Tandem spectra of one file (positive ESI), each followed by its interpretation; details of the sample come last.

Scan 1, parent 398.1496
[134.0462,8%] [C5H4N5+];
[165.0233,4%] [C6H5N4S+];
[182.0496,100%] [C6H8N5S+];
[194.0496,2%];
[231.0697,7%];
[248.0964,10%];
[266.1070,82%] [C11H16N5OS+ loss of C5H8O4];
[398.1492,34%] [C16H24N5O5S+ precursor]
-> Likely formula C16H23N5O5S ([M+H]+, ion C16H24N5O5S+). Likely class: Purine nucleosides. Energy setting: 27.5.
Ranked candidates for C16H23N5O5S [M+H]+: 2-Methylthioribosyl-trans-zeatin, CSc1nc(NCC=C(C)CO)c2ncn(C3OC(CO)C(O)C3O)c2n1 0.48; CSc1nc(NC(O)C=C(C)C)c2ncn(C3OC(CO)C(O)C3O)c2n1 0.04; other 0.48

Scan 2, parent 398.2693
[55.0552,3%] [C4H7+];
[67.0551,4%] [C5H7+];
[70.0660,16%] [C4H8N+];
[79.0550,5%] [C6H7+];
[81.0706,6%] [C6H9+];
[91.0548,9%] [C7H7+];
[93.0706,10%] [C7H9+];
[95.0863,4%] [C7H11+];
[96.0815,3%] [C6H10N+];
[100.0763,6%] [C5H10NO+];
[105.0704,15%] [C8H9+];
[107.0861,7%] [C8H11+];
[114.0554,5%] [C5H8NO2+];
[116.0710,8%] [C5H10NO2+];
[117.0703,5%] [C9H9+];
[119.0859,18%] [C9H11+];
[120.0813,5%] [C8H10N+];
[121.1013,5%] [C9H13+];
[128.0709,6%] [C6H10NO2+];
[131.0857,9%] [C10H11+];
[133.1014,8%] [C10H13+];
[143.0855,5%] [C11H11+];
[145.1013,11%] [C11H13+];
[147.1171,3%] [C11H15+];
[148.1122,8%] [C10H14N+];
[157.1015,7%] [C12H13+];
[159.1172,4%] [C12H15+];
[168.1022,20%] [C9H14NO2+];
[173.1328,6%] [C13H17+];
[178.0866,7%] [C10H12NO2+];
[183.1171,5%] [C14H15+];
[192.1019,4%] [C11H14NO2+];
[194.1182,13%] [C11H16NO2+];
[306.2062,4%] [C18H28NO3+ loss of C7H8];
[380.2580,7%] [C25H34NO2+ loss of H2O];
[398.2692,100%] [C25H36NO3+ precursor]
-> Composition C25H36NO3+; not identified further. Energy setting: 27.5.

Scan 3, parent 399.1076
[67.0549,12%] [C5H7+];
[70.0583,9%];
[79.0550,11%] [C6H7+];
[81.0707,13%] [C6H9+];
[91.0548,13%] [C7H7+];
[93.0704,12%] [C7H9+];
[95.0497,12%] [C6H7O+];
[95.0862,9%] [C7H11+];
[105.0704,15%] [C8H9+];
[107.0496,15%] [C7H7O+];
[119.0857,9%] [C9H11+];
[129.0702,9%] [C10H9+];
[139.0389,19%] [C7H7O3+];
[163.0393,28%] [C9H7O3+];
[176.0471,22%] [C10H8O3+•];
[177.0554,14%] [C10H9O3+];
[189.0550,11%] [C11H9O3+];
[205.0499,30%] [C11H9O4+ loss of C10H10O4];
[227.0703,9%] [C14H11O3+ loss of C7H8O5];
[255.0654,10%] [C15H11O4+ loss of C6H8O4];
[268.0734,50%] [C16H12O4+•];
[269.0810,10%] [C16H13O4+ loss of C5H6O4];
[279.1015,12%] [C18H15O3+ loss of C3H4O5];
[283.0605,16%] [C16H11O5+ loss of C5H8O3];
[295.0962,54%] [C18H15O4+ loss of C3H4O4];
[296.1042,11%] [C18H16O4+•];
[307.0965,9%] [C19H15O4+ loss of C2H4O4];
[325.1070,31%] [C19H17O5+ loss of C2H2O3];
[335.0912,12%] [C20H15O5+ loss of CH2O2 + H2O];
[352.0944,69%] [C20H16O6+•];
[353.1024,60%] [C20H17O6+ loss of CH2O2];
[355.1180,10%] [C20H19O6+ loss of CO2];
[370.1031,10%];
[371.1127,20%] [C20H19O7+ loss of CO];
[381.0968,57%] [C21H17O7+ loss of H2O];
[399.1076,100%] [C21H19O8+ precursor]
-> Composition C21H19O8+; not identified further. Energy setting: 27.5.

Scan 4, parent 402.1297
[155.0605,20%] [C10H7N2+];
[167.0604,10%] [C11H7N2+];
[169.0762,32%] [C11H9N2+];
[181.0755,7%] [C12H9N2+];
[182.0603,10%] [C12H8NO+];
[183.0555,19%] [C11H7N2O+];
[185.0709,16%] [C11H9N2O+];
[193.0760,11%] [C13H9N2+];
[195.0555,37%] [C12H7N2O+];
[195.0920,10%] [C13H11N2+];
[196.0624,12%] [C12H8N2O+•];
[197.0711,15%] [C12H9N2O+];
[213.0657,27%] [C12H9N2O2+ loss of C7H11NO5];
[221.0709,16%] [C14H9N2O+ loss of C5H11NO6];
[223.0866,19%] [C14H11N2O+ loss of C5H9NO6];
[225.0659,33%] [C13H9N2O2+ loss of C6H11NO5];
[227.0821,12%] [C13H11N2O2+ loss of C6H9NO5];
[229.0607,18%] [C12H9N2O3+ loss of C7H11NO4];
[239.0819,19%] [C14H11N2O2+ loss of C5H9NO5];
[251.0818,43%] [C15H11N2O2+ loss of C4H9NO5];
[253.0615,10%] [C14H9N2O3+ loss of C5H11NO4];
[255.0777,7%] [C14H11N2O3+ loss of C5H9NO4];
[267.0771,14%] [C15H11N2O3+ loss of C4H9NO4];
[269.0921,28%] [C15H13N2O3+ loss of C4H7NO4];
[271.0709,17%] [C14H11N2O4+ loss of C5H9NO3];
[279.0766,33%] [C16H11N2O3+ loss of C3H9NO4];
[285.0872,20%] [C15H13N2O4+ loss of C4H7NO3];
[295.0714,25%] [C16H11N2O4+ loss of C3H9NO3];
[297.0875,25%] [C16H13N2O4+ loss of C3H7NO3];
[313.0817,30%] [C16H13N2O5+ loss of C3H7NO2];
[315.0976,24%] [C16H15N2O5+ loss of C3H5NO2];
[342.1086,50%] [C17H16N3O5+ loss of C2H4O2];
[356.1236,10%] [C18H18N3O5+ loss of CH2O2];
[366.1072,10%];
[384.1187,74%] [C19H18N3O6+ loss of H2O];
[402.1294,100%] [C19H20N3O7+ precursor]
-> Likely formula C19H19N3O7 ([M+H]+, ion C19H20N3O7+). Likely class: Harmala alkaloids. Energy setting: 27.5.

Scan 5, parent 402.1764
[57.0708,5%] [C4H9+];
[121.0289,3%];
[149.0236,100%] [C8H5O3+];
[167.0341,6%] [C8H7O4+];
[223.0965,11%] [C12H15O4+ loss of C6H13NO5]
-> Likely formula C18H24O9 ([M+NH4]+, ion C18H28NO9+). Likely class: Organooxygen compounds. Energy setting: 27.5.
Ranked candidates for C18H24O9 [M+NH4]+: CCCCOC(=O)c1ccccc1C(=O)OC1OC(CO)C(O)C(O)C1O (in silico) 0.20; CCCCC1(O)OC(=O)c2cccc(OC3OC(CO)C(O)C(O)C3O)c21 0.05; other 0.75

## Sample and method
Species named by the depositors: Calliandra haematocephala
Acquired on: Q Exactive
Project: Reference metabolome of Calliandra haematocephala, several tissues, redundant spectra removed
